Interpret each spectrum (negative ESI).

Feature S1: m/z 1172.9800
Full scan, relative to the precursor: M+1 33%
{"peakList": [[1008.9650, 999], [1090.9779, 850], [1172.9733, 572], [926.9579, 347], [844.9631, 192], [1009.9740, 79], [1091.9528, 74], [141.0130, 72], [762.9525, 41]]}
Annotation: Not annotated. tR 5.4 min.

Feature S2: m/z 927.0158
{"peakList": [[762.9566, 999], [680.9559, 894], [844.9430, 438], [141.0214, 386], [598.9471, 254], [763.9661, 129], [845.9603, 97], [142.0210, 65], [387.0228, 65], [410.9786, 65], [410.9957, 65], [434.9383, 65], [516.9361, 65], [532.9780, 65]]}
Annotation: No confident match or formula. tR 5.4 min.

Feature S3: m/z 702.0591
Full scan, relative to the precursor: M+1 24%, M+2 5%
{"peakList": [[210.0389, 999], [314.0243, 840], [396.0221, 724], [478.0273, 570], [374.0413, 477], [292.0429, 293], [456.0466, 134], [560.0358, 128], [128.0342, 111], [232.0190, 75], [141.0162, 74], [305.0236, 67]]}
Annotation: C20H23F3NO23- fits the precursor and fragments; [M-H]- of C20H24F3NO23. Structure not assigned. tR 5.1 min.

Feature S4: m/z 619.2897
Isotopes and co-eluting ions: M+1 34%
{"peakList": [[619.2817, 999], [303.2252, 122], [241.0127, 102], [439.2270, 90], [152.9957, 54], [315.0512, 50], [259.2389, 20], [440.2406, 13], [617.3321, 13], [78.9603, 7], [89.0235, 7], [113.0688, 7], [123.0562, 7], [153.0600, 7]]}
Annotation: C29H49O12P, [M-H]-: LPI 20:4 or an isomer (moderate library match). tR 4.0 min.

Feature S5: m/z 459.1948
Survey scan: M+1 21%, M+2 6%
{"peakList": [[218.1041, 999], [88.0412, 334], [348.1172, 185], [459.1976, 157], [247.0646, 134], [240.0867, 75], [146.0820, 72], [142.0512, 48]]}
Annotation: Ion formula C18H32N2NaO10-; adduct and structure open. Another ion of the same compound would help confirm this. tR 4.5 min.

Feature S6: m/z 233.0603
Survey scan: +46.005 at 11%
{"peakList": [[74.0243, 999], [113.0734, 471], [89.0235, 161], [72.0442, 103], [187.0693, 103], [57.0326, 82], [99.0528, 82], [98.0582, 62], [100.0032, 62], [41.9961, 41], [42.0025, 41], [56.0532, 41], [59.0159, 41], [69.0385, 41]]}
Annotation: C8H13N2O4S-; most likely C8H14N2O4S as [M-H]-. No structure assigned. Likely class: Carboxylic acids and derivatives. tR 4.0 min.

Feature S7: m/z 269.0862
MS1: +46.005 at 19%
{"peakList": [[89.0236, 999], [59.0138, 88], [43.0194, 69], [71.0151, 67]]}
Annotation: Ion formula C9H17O9-; adduct and structure open. tR 4.4 min.

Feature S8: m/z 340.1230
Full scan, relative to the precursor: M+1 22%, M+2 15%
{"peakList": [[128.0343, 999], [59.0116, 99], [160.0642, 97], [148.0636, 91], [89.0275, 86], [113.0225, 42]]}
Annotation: Ion formula C12H22NO10-; adduct and structure open. tR 4.8 min.
Ranked candidates for C12H23NO10 [M-H]-: Trehalosamine, NC1C(OC2OC(CO)C(O)C(O)C2O)OC(CO)C(O)C1O (0.06); NC(C=O)C(OC1OC(CO)C(O)C(O)C1O)C(O)C(O)CO (0.05); not listed (0.89)

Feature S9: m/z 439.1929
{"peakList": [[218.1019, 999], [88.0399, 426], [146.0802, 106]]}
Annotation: Unassigned. tR 4.5 min.

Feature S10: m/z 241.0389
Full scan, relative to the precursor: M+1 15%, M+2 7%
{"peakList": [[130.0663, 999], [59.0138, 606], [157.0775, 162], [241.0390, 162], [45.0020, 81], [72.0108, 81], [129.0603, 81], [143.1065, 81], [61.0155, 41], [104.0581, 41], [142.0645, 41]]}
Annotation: Formula only (level 4): ion C6H8F3N4OS-; adduct uncertain. tR 4.1 min.

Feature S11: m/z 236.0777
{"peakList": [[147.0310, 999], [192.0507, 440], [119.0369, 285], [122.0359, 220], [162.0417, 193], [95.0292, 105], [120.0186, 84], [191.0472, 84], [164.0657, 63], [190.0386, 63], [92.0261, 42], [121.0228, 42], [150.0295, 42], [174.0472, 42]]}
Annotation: Ion formula C9H10N5O3-; adduct and structure open. tR 4.0 min.

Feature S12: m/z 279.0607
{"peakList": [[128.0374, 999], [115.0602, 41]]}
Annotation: Ion formula C10H12N2NaO6-; adduct and structure open. Another ion of the same compound would help confirm this. tR 5.1 min.

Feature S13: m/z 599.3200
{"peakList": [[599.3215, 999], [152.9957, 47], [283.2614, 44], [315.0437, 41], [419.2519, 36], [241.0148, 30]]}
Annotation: Lipid LPI 18:0 (C27H53O12P, [M-H]-), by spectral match. (lysophosphatidylinositol). tR 4.0 min.

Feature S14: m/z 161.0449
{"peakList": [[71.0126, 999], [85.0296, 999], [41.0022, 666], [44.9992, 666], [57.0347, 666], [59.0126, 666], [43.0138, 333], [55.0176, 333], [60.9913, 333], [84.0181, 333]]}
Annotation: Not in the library, but it fragments like 5-Keto-D-gluconate (O=C(O)C(O)C(O)C(O)C(=O)CO) offset by -31.9898 = -O2. 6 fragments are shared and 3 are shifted. So [M-H]- of C6H10O5. Treat the relationship as a lead only. tR 4.4 min.

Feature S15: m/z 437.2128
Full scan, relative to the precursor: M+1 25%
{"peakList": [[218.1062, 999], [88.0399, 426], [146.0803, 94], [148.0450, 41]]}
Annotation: Ion formula C18H33N2O10-; adduct and structure open. Likely class: Organooxygen compounds. tR 4.5 min.

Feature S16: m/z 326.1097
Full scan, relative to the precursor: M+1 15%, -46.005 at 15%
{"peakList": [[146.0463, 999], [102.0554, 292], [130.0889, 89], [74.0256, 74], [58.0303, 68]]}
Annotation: Ion formula C11H20NO10-; adduct and structure open. Another ion of the same compound would help confirm this. tR 4.4 min.

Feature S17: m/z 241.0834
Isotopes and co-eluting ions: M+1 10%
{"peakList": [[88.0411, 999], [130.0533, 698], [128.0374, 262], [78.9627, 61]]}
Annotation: Formula only (level 4): ion C10H13N2O5-; adduct uncertain. tR 5.5 min.

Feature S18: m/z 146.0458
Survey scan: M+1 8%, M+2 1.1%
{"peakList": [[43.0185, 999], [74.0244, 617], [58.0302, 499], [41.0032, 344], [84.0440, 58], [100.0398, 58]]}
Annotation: Ion formula C5H8NO4-; adduct and structure open. Likely class: Carboxylic acids and derivatives. Possibly formed in the source. Co-elutes with S16, which gives this ion as a fragment: possibly formed in the source. tR 4.5 min.

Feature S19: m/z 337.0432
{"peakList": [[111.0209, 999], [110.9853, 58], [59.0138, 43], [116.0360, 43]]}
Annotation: Ion formula C10H14N2O9P-; adduct and structure open. tR 4.7 min.
Ranked candidates for C10H15N2O9P [M-H]-: COC1C(O)C(COP(=O)(O)O)OC1n1ccc(=O)[nH]c1=O (0.12); not listed (0.88)

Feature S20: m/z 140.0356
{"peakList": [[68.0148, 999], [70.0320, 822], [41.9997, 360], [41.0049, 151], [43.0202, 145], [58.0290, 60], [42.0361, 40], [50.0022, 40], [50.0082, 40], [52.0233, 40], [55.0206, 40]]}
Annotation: C6H6NO3-; most likely C6H7NO3 as [M-H]-. No structure assigned. tR 4.2 min.

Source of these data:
Organism or sample type: Homo sapiens
Acquired on: ABI Sciex 6600 TripleTOF
Run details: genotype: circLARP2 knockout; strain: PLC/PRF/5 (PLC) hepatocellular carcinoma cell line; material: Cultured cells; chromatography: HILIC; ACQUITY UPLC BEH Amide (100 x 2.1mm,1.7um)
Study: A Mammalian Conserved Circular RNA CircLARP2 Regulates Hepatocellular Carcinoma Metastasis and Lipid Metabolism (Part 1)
